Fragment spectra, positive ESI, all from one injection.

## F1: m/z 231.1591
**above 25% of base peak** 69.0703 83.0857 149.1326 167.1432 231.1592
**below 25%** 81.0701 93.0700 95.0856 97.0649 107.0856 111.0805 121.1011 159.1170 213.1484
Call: Likely formula C12H22O4 ([M+H]+, ion C12H23O4+). Likely class: Fatty Acyls. (p = 0.98). tR 9.6 min.
Chance of each structure for C12H22O4 [M+H]+: Dodecanedioic acid, O=C(O)CCCCCCCCCCC(=O)O (0.39); not listed (0.61)
Peak assignments: 69.0703 C5H9+; 81.0701 C6H9+; 83.0857 C6H11+; 93.0700 C7H9+; 95.0856 C7H11+; 97.0649 C6H9O+; 107.0856 C8H11+; 111.0805 C7H11O+; 121.1011 C9H13+; 149.1326 C11H17+ loss of CH6O4; 159.1170 C12H15+ loss of H8O4; 167.1432 C11H19O+ loss of CH2O2 + H2O; 213.1484 C12H21O3+ loss of H2O; 231.1592 C12H23O4+ (precursor)

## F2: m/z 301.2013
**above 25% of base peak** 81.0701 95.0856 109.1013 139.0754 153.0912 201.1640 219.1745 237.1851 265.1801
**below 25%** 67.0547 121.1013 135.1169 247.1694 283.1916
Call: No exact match. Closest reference: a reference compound, O=C(O)CCCCCCCCCCC(=O)CCCCC(=O)O ([M+H]+ 315.2166), shifted by -14.0157 (-CH2). Likely C16H28O5, observed as [M+H]+. Treat the relationship as a lead only. tR 9.7 min.
Peak assignments: 67.0547 C5H7+; 81.0701 C6H9+; 95.0856 C7H11+; 109.1013 C8H13+; 121.1013 C9H13+; 135.1169 C10H15+; 201.1640 C15H21+; 219.1745 C15H23O+ loss of CH6O4; 237.1851 C15H25O2+ loss of CH2O2 + H2O; 247.1694 C16H23O2+ loss of 3 H2O; 265.1801 C16H25O3+ loss of 2 H2O; 283.1916 C16H27O4+ loss of H2O

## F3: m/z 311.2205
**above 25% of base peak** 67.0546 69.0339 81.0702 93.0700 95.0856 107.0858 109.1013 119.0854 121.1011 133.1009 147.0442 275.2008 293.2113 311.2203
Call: The ion is C18H31O4+. (p = 1.00). tR 9.7 min.
Peak assignments: 67.0546 C5H7+; 69.0339 C4H5O+; 81.0702 C6H9+; 93.0700 C7H9+; 95.0856 C7H11+; 107.0858 C8H11+; 109.1013 C8H13+; 119.0854 C9H11+; 121.1011 C9H13+; 133.1009 C10H13+; 147.0442 C9H7O2+; 275.2008 C18H27O2+ loss of 2 H2O; 293.2113 C18H29O3+ loss of H2O; 311.2203 C18H31O4+ (precursor)

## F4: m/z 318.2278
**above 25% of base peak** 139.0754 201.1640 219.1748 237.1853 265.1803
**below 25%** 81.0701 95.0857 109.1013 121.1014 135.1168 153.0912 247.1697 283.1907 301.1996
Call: Likely formula C16H28O5 ([M+NH4]+, ion C16H32NO5+). (p = 0.99). tR 9.7 min.
Peak assignments: 81.0701 C6H9+; 95.0857 C7H11+; 109.1013 C8H13+; 121.1014 C9H13+; 135.1168 C10H15+; 139.0754 C8H11O2+; 153.0912 C9H13O2+; 201.1640 C15H21+; 219.1748 C15H23O+ loss of CH9NO4; 237.1853 C15H25O2+ loss of CH7NO3; 247.1697 C16H23O2+ loss of H9NO3; 265.1803 C16H25O3+ loss of 2 H2O + NH3; 283.1907 C16H27O4+ loss of H2O + NH3

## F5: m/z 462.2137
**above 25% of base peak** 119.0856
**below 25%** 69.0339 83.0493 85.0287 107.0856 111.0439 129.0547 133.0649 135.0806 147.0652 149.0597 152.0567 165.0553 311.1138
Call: Likely formula C24H28O8 ([M+NH4]+, ion C24H32NO8+). (p = 0.99). tR 9.7 min.
Peak assignments: 69.0339 C4H5O+; 83.0493 C5H7O+; 85.0287 C4H5O2+; 107.0856 C8H11+; 111.0439 C6H7O2+; 119.0856 C9H11+; 129.0547 C6H9O3+; 133.0649 C9H9O+; 135.0806 C9H11O+; 147.0652 C6H11O4+; 149.0597 C9H9O2+; 165.0553 C9H9O3+; 311.1138 C15H19O7+

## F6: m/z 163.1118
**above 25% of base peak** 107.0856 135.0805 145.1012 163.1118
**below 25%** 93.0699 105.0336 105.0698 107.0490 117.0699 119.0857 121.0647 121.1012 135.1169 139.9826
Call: The ion is C11H15O+. (p = 1.00). tR 9.7 min.
Peak assignments: 93.0699 C7H9+ loss of C4H6O; 105.0336 C7H5O+ loss of C4H10; 105.0698 C8H9+ loss of C3H6O; 107.0490 C7H7O+ loss of C4H8; 107.0856 C8H11+ loss of C3H4O; 117.0699 C9H9+ loss of C2H6O; 119.0857 C9H11+ loss of C2H4O; 121.0647 C8H9O+ loss of C3H6; 121.1012 C9H13+ loss of C2H2O; 135.0805 C9H11O+ loss of C2H4; 135.1169 C10H15+ loss of CO; 145.1012 C11H13+ loss of H2O; 163.1118 C11H15O+ (precursor)

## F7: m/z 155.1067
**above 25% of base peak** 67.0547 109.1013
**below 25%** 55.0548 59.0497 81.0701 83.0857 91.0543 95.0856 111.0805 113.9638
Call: The ion is C9H15O2+. (p = 1.00). tR 9.7 min.
Peak assignments: 55.0548 C4H7+; 59.0497 C3H7O+ loss of C6H8O; 67.0547 C5H7+ loss of C4H8O2; 81.0701 C6H9+ loss of C3H6O2; 83.0857 C6H11+ loss of C3H4O2; 91.0543 C7H7+ loss of C2H8O2; 95.0856 C7H11+ loss of C2H4O2; 109.1013 C8H13+ loss of CH2O2; 111.0805 C7H11O+ loss of C2H4O

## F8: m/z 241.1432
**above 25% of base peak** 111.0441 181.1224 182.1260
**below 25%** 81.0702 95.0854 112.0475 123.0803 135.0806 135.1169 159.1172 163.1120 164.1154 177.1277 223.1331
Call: Likely formula C13H20O4 ([M+H]+, ion C13H21O4+). (p = 0.92). tR 9.7 min.
Peak assignments: 81.0702 C6H9+; 95.0854 C7H11+; 111.0441 C6H7O2+; 123.0803 C8H11O+; 135.0806 C9H11O+; 135.1169 C10H15+; 159.1172 C12H15+ loss of CH6O4; 163.1120 C11H15O+ loss of C2H6O3; 177.1277 C12H17O+ loss of CH2O2 + H2O; 181.1224 C11H17O2+ loss of C2H4O2; 223.1331 C13H19O3+ loss of H2O

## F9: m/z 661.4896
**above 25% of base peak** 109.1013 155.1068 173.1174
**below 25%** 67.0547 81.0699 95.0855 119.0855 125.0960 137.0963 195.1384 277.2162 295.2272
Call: The ion is C36H69O10+. (p = 0.92). tR 9.8 min.
Peak assignments: 67.0547 C5H7+; 81.0699 C6H9+; 95.0855 C7H11+; 109.1013 C8H13+; 119.0855 C9H11+; 125.0960 C8H13O+; 137.0963 C9H13O+; 155.1068 C9H15O2+; 173.1174 C9H17O3+; 195.1384 C12H19O2+; 277.2162 C18H29O2+; 295.2272 C18H31O3+

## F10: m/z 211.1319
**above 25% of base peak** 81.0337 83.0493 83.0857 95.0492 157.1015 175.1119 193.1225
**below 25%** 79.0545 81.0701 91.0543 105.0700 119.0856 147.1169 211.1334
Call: The ion is C12H19O3+. (p = 1.00). tR 9.8 min.
Chance of each structure for C12H18O3 [M+H]+: 2-furan-octanoic acid, O=C(O)CCCCCCCc1ccco1 (0.29); not listed (0.71)
Peak assignments: 79.0545 C6H7+; 81.0337 C5H5O+; 81.0701 C6H9+; 83.0493 C5H7O+; 83.0857 C6H11+; 91.0543 C7H7+; 95.0492 C6H7O+; 105.0700 C8H9+; 119.0856 C9H11+ loss of C3H8O3; 147.1169 C11H15+ loss of CH2O2 + H2O; 157.1015 C12H13+ loss of 3 H2O; 175.1119 C12H15O+ loss of 2 H2O; 193.1225 C12H17O2+ loss of H2O; 211.1334 C12H19O3+ (precursor)

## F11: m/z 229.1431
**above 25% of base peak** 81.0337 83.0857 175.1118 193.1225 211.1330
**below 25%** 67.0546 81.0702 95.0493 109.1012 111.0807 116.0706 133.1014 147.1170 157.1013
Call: Likely formula C12H20O4 ([M+H]+, ion C12H21O4+). (p = 0.97). tR 9.8 min.
Chance of each structure for C12H20O4 [M+H]+: 9,12-Dioxo-dodecanoic acid, O=CCCC(=O)CCCCCCCC(=O)O (0.18); 7-(3-hydroxy-6-oxabicyclo[3.1.0]hexan-2-yl)heptanoic acid, O=C(O)CCCCCCC1C(O)CC2OC21 (0.04); not listed (0.78)
Peak assignments: 67.0546 C5H7+; 81.0337 C5H5O+; 81.0702 C6H9+; 83.0857 C6H11+; 95.0493 C6H7O+; 109.1012 C8H13+; 111.0807 C7H11O+; 133.1014 C10H13+ loss of C2H8O4; 147.1170 C11H15+ loss of CH6O4; 157.1013 C12H13+ loss of H8O4; 175.1118 C12H15O+ loss of 3 H2O; 193.1225 C12H17O2+ loss of 2 H2O; 211.1330 C12H19O3+ loss of H2O

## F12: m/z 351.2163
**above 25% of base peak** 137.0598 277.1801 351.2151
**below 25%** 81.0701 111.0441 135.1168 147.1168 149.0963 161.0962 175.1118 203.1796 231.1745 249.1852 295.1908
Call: The ion is C20H31O5+. (p = 0.99). tR 9.8 min.
Peak assignments: 81.0701 C6H9+; 111.0441 C6H7O2+; 135.1168 C10H15+; 137.0598 C8H9O2+; 147.1168 C11H15+; 149.0963 C10H13O+; 161.0962 C11H13O+; 175.1118 C12H15O+; 203.1796 C15H23+; 231.1745 C16H23O+; 249.1852 C16H25O2+; 277.1801 C17H25O3+ loss of C3H6O2; 295.1908 C17H27O4+ loss of C3H4O; 351.2151 C20H31O5+ (precursor)

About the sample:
Source: Bacteroides thetaiotaomicron
MS platform: Q Exactive
Sample metadata: treatment: Pickles extract; extract: C18 SPE, methanol-water (1:1); time: 0 h; strain: VPI-5482; method: C18 reverse phase, positive mode, Q Exactive; medium: PSB
Study: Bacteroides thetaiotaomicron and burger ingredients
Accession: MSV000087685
